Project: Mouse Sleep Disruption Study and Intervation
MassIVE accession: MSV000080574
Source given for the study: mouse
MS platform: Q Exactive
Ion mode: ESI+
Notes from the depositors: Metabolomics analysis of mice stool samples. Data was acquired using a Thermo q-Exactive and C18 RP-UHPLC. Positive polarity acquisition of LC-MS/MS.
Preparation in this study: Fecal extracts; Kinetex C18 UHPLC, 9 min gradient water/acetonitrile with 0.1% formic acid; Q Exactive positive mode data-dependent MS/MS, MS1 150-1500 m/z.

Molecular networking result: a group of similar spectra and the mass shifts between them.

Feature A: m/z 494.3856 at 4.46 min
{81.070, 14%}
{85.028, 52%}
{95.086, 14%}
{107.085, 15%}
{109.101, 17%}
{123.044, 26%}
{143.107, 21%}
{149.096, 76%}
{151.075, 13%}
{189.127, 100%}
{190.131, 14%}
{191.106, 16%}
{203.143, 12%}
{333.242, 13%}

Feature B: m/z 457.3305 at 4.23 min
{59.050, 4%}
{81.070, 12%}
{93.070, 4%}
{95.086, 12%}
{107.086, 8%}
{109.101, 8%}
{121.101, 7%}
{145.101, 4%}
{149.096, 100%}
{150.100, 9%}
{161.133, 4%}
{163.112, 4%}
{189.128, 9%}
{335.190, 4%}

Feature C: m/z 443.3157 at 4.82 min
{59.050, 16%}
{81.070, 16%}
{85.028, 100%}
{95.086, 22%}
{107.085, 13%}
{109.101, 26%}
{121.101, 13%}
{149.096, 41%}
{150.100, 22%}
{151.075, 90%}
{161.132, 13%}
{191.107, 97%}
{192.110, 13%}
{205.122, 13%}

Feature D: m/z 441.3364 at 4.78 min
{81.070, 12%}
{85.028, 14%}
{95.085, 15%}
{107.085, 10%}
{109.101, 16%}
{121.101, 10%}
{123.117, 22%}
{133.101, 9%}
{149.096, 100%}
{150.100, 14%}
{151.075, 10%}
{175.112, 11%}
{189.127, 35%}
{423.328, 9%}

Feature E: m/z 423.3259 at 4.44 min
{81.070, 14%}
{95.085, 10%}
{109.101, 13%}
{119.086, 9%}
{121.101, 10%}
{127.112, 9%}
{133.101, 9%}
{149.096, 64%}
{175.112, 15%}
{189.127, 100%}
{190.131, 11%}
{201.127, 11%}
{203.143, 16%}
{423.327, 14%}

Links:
A - D: 53.049 (+H7NO2)
A - E: 71.060 (+H9NO3)
C - D: 1.979 (+O -CH2)
B - D: 15.994 (+O)

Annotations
A: Level 3: CAR 22:3;O | C29H51NO5 | [M+H]+. Only the carbons, unsaturation and extra oxygens of the chain are known.
D: Composition C29H45O3+; not identified further. Class: Prenol lipids.
E: Assigned ions: 203.143 C14H19O+, 189.127 C13H17O+, 175.112 C12H15O+, 149.096 C10H13O+, 109.101 C8H13+, 81.070 C6H9+. Ion formula probably C29H43O2+.
C: Fragments: 191.107 C12H15O2+, 151.075 C9H11O2+, 149.096 C10H13O+, 109.101 C8H13+, 95.086 C7H11+, 85.028 C4H5O2+. Composition C28H43O4+; not identified further. Class: Prenol lipids.
B: Assigned ions: 189.128 C13H17O+, 149.096 C10H13O+, 95.086 C7H11+, 81.070 C6H9+. Ion formula probably C29H45O4+.
